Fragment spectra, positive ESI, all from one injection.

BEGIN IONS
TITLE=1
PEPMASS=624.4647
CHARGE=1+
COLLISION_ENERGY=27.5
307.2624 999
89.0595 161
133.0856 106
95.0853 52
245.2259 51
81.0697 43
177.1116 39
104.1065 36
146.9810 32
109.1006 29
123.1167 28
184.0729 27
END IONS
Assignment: C32H66NO10+; most likely C32H62O10 as [M+NH4]+. No structure assigned. Likely class: Fatty Acyls. Confidence 0.93. Retention 5.3 min.
Peaks:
  307.2624 C20H35O2+
  245.2259 C18H29+
  133.0856 C6H13O3+
  95.0853 C7H11+
  89.0595 C4H9O2+
  81.0697 C6H9+

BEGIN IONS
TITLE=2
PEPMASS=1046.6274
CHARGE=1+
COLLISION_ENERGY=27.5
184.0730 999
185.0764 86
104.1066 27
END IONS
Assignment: No annotation. Retention 5.3 min.

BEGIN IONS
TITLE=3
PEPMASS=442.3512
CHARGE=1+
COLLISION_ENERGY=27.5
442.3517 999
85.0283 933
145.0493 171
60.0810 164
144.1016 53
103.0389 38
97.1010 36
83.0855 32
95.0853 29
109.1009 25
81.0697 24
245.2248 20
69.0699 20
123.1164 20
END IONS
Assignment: Fragments are those of a acylcarnitine. Mass fits CAR 18:1;O, C25H47NO5, as [M+H]+. Retention 5.3 min.
Peaks:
  442.3517 precursor
  145.0493 C6H9O4+
  144.1016 C7H14NO2+
  103.0389 C4H7O3+
  85.0283 C4H5O2+
  60.0810 C3H10N+

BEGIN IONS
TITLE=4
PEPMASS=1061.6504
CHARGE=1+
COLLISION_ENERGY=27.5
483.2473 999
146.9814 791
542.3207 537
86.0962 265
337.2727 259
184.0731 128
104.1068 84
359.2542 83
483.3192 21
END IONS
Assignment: The ion is C52H100N2NaO14P2+. Likely class: Glycerophospholipids. Confidence 0.90. Retention 5.3 min.
Peaks:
  146.9814 C2H5NaO4P+
  104.1068 C5H14NO+
  86.0962 C5H12N+

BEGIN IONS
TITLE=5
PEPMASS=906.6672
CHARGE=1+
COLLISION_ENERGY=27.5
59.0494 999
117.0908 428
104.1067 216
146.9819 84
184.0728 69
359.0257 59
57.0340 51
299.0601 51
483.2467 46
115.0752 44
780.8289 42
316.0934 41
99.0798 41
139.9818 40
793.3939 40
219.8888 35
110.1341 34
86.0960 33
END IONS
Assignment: The ion is C45H96NO16+. Likely class: Organooxygen compounds. Confidence 0.96. Retention 5.3 min.
Peaks:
  299.0601 C9H15O11+
  117.0908 C6H13O2+
  115.0752 C6H11O2+
  99.0798 C6H11O+
  59.0494 C3H7O+
  57.0340 C3H5O+

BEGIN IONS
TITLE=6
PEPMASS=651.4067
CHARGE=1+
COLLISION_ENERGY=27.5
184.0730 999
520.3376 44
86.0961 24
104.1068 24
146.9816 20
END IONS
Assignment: Unassigned. Retention 5.3 min.

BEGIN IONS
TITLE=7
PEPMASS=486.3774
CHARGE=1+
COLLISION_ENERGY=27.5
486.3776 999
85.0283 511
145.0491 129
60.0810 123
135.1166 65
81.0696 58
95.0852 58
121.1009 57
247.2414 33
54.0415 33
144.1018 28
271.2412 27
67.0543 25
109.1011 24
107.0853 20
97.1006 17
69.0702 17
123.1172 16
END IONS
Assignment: Level 3: CAR 20:1;O2 | C27H51NO6 | [M+H]+. The places of the oxygens and of any double bond are not determined. Retention 5.3 min.
Peaks:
  486.3776 precursor
  247.2414 C18H31+
  145.0491 C6H9O4+
  144.1018 C7H14NO2+
  135.1166 C10H15+
  121.1009 C9H13+
  109.1011 C8H13+
  95.0852 C7H11+
  85.0283 C4H5O2+
  81.0696 C6H9+
  67.0543 C5H7+
  60.0810 C3H10N+

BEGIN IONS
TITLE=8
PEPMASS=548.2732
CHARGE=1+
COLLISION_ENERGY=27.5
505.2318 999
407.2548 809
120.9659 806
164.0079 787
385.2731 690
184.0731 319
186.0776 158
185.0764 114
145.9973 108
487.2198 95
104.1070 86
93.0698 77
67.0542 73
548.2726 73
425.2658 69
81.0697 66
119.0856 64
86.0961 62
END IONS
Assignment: The ion is C27H44NNaO7P+. Likely class: Glycerophospholipids. Confidence 0.99. Retention 5.3 min.
Peaks:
  548.2726 precursor
  505.2318 C25H39NaO7P+ (C2H5N lost)
  487.2198 C25H37NaO6P+ (C2H7NO lost)
  407.2548 C25H36NaO3+ (C2H8NO4P lost)
  385.2731 C25H37O3+ (C2H7NNaO4P lost)
  164.0079 C2H8NNaO4P+
  145.9973 C2H6NNaO3P+
  119.0856 C9H11+
  104.1070 C5H14NO+
  93.0698 C7H9+
  86.0961 C5H12N+
  81.0697 C6H9+
  67.0542 C5H7+

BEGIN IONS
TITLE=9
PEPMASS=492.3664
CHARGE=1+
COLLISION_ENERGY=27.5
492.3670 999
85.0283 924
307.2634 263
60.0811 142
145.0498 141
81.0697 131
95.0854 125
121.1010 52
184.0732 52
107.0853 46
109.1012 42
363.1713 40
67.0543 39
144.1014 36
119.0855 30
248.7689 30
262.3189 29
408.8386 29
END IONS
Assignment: Lipid: CAR 22:4;O (C29H49NO5, [M+H]+). Retention 5.4 min.
Peaks:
  492.3670 precursor
  307.2634 C20H35O2+ (C9H15NO3 lost)
  145.0498 C6H9O4+
  121.1010 C9H13+
  109.1012 C8H13+
  107.0853 C8H11+
  95.0854 C7H11+
  85.0283 C4H5O2+
  81.0697 C6H9+
  67.0543 C5H7+
  60.0811 C3H10N+

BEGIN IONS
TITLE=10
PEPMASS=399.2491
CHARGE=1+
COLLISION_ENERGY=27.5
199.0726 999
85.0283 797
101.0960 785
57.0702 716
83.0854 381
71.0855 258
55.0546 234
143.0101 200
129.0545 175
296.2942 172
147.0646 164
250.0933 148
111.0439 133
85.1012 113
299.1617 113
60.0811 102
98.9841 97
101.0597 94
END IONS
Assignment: Tri(butoxyethyl)phosphate, CCCCOCCOP(=O)(OCCOCCCC)OCCOCCCC; C18H39O7P, [M+H]+. No standard was run. Likely class: Organic phosphoric acids and derivatives. Confidence 0.91. Retention 5.4 min.
Peaks:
  299.1617 C12H28O6P+ (piece *OP(=O)(OCCOCCCC)OCCOCCCC)
  199.0726 C6H16O5P+
  147.0646 C6H11O4+
  143.0101 C2H8O5P+
  129.0545 C6H9O3+
  111.0439 C6H7O2+
  101.0960 C6H13O+ (piece *CCOCCCC)
  101.0597 C5H9O2+
  98.9841 H4O4P+
  85.1012 C6H13+
  85.0283 C4H5O2+
  83.0854 C6H11+
  71.0855 C5H11+
  57.0702 C4H9+ (piece *CCCC)
  55.0546 C4H7+
Chance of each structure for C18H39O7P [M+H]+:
  Tri(butoxyethyl)phosphate, CCCCOCCOP(=O)(OCCOCCCC)OCCOCCCC, p=91%
  something else, p=9%

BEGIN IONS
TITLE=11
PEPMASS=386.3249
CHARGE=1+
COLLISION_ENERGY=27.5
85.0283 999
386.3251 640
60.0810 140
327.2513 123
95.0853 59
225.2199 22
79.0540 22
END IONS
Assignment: Fragments are those of a acylcarnitine. Mass fits CAR 15:0, C22H43NO4, as [M+H]+. The spectrum gives chain length, not branching or attachment site. Retention 5.4 min.
Peaks:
  386.3251 precursor
  95.0853 C7H11+
  85.0283 C4H5O2+
  60.0810 C3H10N+

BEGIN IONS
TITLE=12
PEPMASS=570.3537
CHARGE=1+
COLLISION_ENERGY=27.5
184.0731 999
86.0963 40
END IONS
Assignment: The ion is C30H53NO7P+. Likely class: Glycerophospholipids. Confidence 0.99. Retention 5.4 min.
Peaks:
  86.0963 C5H12N+

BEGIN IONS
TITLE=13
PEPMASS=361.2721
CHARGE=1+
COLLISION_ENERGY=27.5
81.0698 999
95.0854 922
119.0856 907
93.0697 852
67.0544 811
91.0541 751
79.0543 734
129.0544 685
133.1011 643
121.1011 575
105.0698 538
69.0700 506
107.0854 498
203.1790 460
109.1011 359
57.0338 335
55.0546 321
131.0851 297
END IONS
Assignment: The ion is C23H37O3+. Confidence 1.00. Retention 5.4 min.
Peaks:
  203.1790 C15H23+ (C8H14O3 lost)
  133.1011 C10H13+
  131.0851 C10H11+
  129.0544 C6H9O3+
  121.1011 C9H13+
  119.0856 C9H11+
  109.1011 C8H13+
  107.0854 C8H11+
  105.0698 C8H9+
  95.0854 C7H11+
  93.0697 C7H9+
  91.0541 C7H7+
  81.0698 C6H9+
  79.0543 C6H7+
  69.0700 C5H9+
  67.0544 C5H7+
  57.0338 C3H5O+
  55.0546 C4H7+

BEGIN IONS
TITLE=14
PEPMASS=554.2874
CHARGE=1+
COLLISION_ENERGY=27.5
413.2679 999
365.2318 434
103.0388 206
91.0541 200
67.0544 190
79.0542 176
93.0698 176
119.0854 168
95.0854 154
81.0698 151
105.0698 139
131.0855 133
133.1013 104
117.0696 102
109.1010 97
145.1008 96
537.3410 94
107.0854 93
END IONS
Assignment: Formula only (level 4): C28H44NO8P, [M+H]+. Retention 5.4 min.
Peaks:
  413.2679 C26H37O4+ (C2H8NO4P lost)
  365.2318 C21H33O5+ (C7H12NO3P lost)
  145.1008 C11H13+
  133.1013 C10H13+
  131.0855 C10H11+
  119.0854 C9H11+
  117.0696 C9H9+
  109.1010 C8H13+
  107.0854 C8H11+
  105.0698 C8H9+
  103.0388 C4H7O3+
  95.0854 C7H11+
  93.0698 C7H9+
  91.0541 C7H7+
  81.0698 C6H9+
  79.0542 C6H7+
  67.0544 C5H7+

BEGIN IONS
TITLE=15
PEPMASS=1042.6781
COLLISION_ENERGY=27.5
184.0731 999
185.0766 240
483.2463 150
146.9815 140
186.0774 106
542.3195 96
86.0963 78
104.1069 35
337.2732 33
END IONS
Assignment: No confident match or formula. Retention 5.4 min.

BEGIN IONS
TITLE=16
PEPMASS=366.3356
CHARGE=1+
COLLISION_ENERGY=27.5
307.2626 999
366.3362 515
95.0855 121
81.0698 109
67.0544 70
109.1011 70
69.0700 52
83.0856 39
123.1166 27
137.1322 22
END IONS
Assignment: The ion is C23H44NO2+. Confidence 1.00. Retention 5.4 min.
Peaks:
  366.3362 precursor
  307.2626 C20H35O2+ (C3H9N lost)
  109.1011 C8H13+
  95.0855 C7H11+
  81.0698 C6H9+
  69.0700 C5H9+
  67.0544 C5H7+

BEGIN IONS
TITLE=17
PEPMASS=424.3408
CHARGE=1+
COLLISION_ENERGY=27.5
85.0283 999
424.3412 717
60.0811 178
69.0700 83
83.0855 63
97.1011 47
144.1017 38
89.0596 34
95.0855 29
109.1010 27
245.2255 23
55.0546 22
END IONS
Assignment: The ion is C25H46NO4+. Likely class: Fatty Acyls. Confidence 1.00. Retention 5.4 min.
Peaks:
  424.3412 precursor
  97.1011 C7H13+
  85.0283 C4H5O2+
  83.0855 C6H11+
  69.0700 C5H9+
  60.0811 C3H10N+

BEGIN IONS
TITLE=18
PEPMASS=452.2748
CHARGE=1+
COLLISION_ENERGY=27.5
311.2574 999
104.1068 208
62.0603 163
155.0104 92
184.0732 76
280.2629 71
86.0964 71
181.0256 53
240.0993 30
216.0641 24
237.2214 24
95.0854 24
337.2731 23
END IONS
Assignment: The ion is C21H43NO7P+. Likely class: Glycerophospholipids. Confidence 1.00. Retention 5.4 min.
Peaks:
  311.2574 C19H35O3+ (C2H8NO4P lost)
  280.2629 C18H34NO+ (C3H9O6P lost)
  181.0256 C5H10O5P+
  155.0104 C3H8O5P+
  104.1068 C5H14NO+
  86.0964 C5H12N+
  62.0603 C2H8NO+

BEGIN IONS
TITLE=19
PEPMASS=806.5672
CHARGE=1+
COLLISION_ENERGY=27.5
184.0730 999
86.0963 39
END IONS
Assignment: The ion is C46H81NO8P+. Likely class: Glycerophospholipids. Confidence 0.99. Retention 5.5 min.

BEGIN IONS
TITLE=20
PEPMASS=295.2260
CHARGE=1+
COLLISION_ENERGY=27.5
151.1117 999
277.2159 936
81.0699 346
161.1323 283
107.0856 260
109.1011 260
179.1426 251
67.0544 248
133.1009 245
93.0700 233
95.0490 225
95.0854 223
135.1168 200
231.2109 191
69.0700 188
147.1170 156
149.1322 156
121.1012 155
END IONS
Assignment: The ion is C18H31O3+. Likely class: Fatty Acyls. Possibly formed in the source. Confidence 1.00. Retention 5.5 min.
Peaks:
  277.2159 C18H29O2+ (H2O lost)
  231.2109 C17H27+ (CH2O2 + H2O lost)
  179.1426 C12H19O+ (C6H12O2 lost)
  161.1323 C12H17+ (C6H14O3 lost)
  151.1117 C10H15O+ (C8H16O2 lost)
  149.1322 C11H17+ (C7H14O3 lost)
  147.1170 C11H15+ (C7H16O3 lost)
  135.1168 C10H15+ (C8H16O3 lost)
  133.1009 C10H13+ (C8H18O3 lost)
  121.1012 C9H13+ (C9H18O3 lost)
  109.1011 C8H13+ (C10H18O3 lost)
  107.0856 C8H11+ (C10H20O3 lost)
  95.0854 C7H11+
  95.0490 C6H7O+
  93.0700 C7H9+
  81.0699 C6H9+
  69.0700 C5H9+
  67.0544 C5H7+

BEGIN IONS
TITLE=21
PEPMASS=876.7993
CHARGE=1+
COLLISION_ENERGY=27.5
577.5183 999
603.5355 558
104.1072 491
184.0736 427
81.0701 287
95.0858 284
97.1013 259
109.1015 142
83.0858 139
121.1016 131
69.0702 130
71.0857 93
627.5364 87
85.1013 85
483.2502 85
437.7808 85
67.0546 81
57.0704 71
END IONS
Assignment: Formula only (level 4): ion C55H106NO6+; adduct uncertain. Retention 5.5 min.
Peaks:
  603.5355 C39H71O4+
  577.5183 C37H69O4+
  121.1016 C9H13+
  109.1015 C8H13+
  104.1072 C5H14NO+
  97.1013 C7H13+
  95.0858 C7H11+
  85.1013 C6H13+
  83.0858 C6H11+
  81.0701 C6H9+
  71.0857 C5H11+
  69.0702 C5H9+
  67.0546 C5H7+
  57.0704 C4H9+

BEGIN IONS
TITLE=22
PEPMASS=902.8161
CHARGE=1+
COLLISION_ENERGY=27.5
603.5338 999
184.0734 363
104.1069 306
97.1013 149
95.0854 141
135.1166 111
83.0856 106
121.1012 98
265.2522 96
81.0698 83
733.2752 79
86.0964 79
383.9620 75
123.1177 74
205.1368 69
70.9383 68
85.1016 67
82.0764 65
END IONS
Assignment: Level 4: C57H108NO6+. Retention 5.5 min.
Peaks:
  603.5338 C39H71O4+
  265.2522 C18H33O+
  135.1166 C10H15+
  121.1012 C9H13+
  104.1069 C5H14NO+
  97.1013 C7H13+
  95.0854 C7H11+
  86.0964 C5H12N+
  85.1016 C6H13+
  83.0856 C6H11+
  81.0698 C6H9+

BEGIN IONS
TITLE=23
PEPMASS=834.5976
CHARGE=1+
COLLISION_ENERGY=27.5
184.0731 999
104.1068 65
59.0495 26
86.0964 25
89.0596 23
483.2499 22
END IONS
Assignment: phosphatidylcholine; PC 40:6; C48H84NO8P; [M+H]+. Sum composition; the individual chains are not resolved. Retention 5.5 min.
Peaks:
  104.1068 C5H14NO+

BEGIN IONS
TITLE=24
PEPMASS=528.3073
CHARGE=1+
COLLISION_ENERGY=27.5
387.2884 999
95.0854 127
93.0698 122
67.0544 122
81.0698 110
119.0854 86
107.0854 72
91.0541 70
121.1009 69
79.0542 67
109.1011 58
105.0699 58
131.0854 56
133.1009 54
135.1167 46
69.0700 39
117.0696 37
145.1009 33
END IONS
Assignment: Level 3: LPE 22:5 | C27H46NO7P | [M+H]+. Double-bond position and branching are not determined. Retention 5.6 min.
Peaks:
  387.2884 C25H39O3+ (C2H8NO4P lost)
  135.1167 C10H15+
  133.1009 C10H13+
  131.0854 C10H11+
  121.1009 C9H13+
  119.0854 C9H11+
  109.1011 C8H13+
  107.0854 C8H11+
  105.0699 C8H9+
  95.0854 C7H11+
  93.0698 C7H9+
  91.0541 C7H7+
  81.0698 C6H9+
  79.0542 C6H7+
  67.0544 C5H7+

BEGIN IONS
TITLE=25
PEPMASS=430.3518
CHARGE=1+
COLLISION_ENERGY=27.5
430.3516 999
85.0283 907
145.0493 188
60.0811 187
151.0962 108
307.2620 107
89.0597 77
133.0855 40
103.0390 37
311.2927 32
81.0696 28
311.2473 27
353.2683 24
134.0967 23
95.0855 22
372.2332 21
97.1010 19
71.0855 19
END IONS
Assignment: Lipid: CAR 17:0;O (C24H47NO5, [M+H]+). Only the carbons, unsaturation and extra oxygens of the chain are known. Retention 5.6 min.
Peaks:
  430.3516 precursor
  151.0962 C6H15O4+
  145.0493 C6H9O4+
  103.0390 C4H7O3+
  85.0283 C4H5O2+
  60.0811 C3H10N+

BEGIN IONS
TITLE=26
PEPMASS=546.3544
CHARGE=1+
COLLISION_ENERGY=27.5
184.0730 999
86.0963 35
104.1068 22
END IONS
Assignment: Level 3: LPC 20:3 | C28H52NO7P | [M+H]+. Double-bond position and branching are not determined. Retention 5.6 min.

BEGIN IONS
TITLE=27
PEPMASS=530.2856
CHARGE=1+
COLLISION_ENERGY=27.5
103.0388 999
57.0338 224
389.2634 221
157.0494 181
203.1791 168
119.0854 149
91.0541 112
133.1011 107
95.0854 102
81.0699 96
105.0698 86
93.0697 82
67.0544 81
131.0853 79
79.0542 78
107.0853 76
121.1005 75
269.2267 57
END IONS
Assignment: The ion is C26H45NO8P+. Likely class: Glycerophospholipids. Confidence 0.92. Retention 5.6 min.
Peaks:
  269.2267 C20H29+
  203.1791 C15H23+
  157.0494 C7H9O4+
  133.1011 C10H13+
  131.0853 C10H11+
  121.1005 C9H13+
  119.0854 C9H11+
  107.0853 C8H11+
  105.0698 C8H9+
  103.0388 C4H7O3+
  95.0854 C7H11+
  93.0697 C7H9+
  91.0541 C7H7+
  81.0699 C6H9+
  79.0542 C6H7+
  67.0544 C5H7+
  57.0338 C3H5O+

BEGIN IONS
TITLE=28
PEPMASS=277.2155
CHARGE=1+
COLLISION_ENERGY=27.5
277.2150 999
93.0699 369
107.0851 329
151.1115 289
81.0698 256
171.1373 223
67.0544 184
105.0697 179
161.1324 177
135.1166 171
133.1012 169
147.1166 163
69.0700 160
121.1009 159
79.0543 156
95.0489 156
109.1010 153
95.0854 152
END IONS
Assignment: The ion is C18H29O2+. Possibly formed in the source. Confidence 1.00. Retention 5.6 min.
Peaks:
  277.2150 precursor
  171.1373 C10H19O2+ (C8H10 lost)
  161.1324 C12H17+ (C6H12O2 lost)
  151.1115 C10H15O+ (C8H14O lost)
  147.1166 C11H15+ (C7H14O2 lost)
  135.1166 C10H15+ (C8H14O2 lost)
  133.1012 C10H13+ (C8H16O2 lost)
  121.1009 C9H13+ (C9H16O2 lost)
  109.1010 C8H13+ (C10H16O2 lost)
  107.0851 C8H11+ (C10H18O2 lost)
  105.0697 C8H9+ (C10H20O2 lost)
  95.0854 C7H11+ (C11H18O2 lost)
  95.0489 C6H7O+ (C12H22O lost)
  93.0699 C7H9+ (C11H20O2 lost)
  81.0698 C6H9+ (C12H20O2 lost)
  79.0543 C6H7+ (C12H22O2 lost)
  69.0700 C5H9+
  67.0544 C5H7+

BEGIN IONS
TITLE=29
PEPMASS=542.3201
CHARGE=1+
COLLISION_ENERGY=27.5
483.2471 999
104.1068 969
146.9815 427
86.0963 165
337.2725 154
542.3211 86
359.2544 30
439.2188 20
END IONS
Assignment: The ion is C26H50NNaO7P+. Likely class: Glycerophospholipids. Confidence 0.99. Retention 5.6 min.
Peaks:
  542.3211 precursor
  483.2471 C23H41NaO7P+ (C3H9N lost)
  337.2725 C21H37O3+
  146.9815 C2H5NaO4P+
  104.1068 C5H14NO+
  86.0963 C5H12N+

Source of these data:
MS platform: Thermo Q Exactive Orbitrap
This injection: run type: pooled QC; method: positive mode; material: Heart; chromatography: Reversed phase; Imtakt Cadenza CD-C18 (150 x 2.1mm, 3um); sample source: Heart
Data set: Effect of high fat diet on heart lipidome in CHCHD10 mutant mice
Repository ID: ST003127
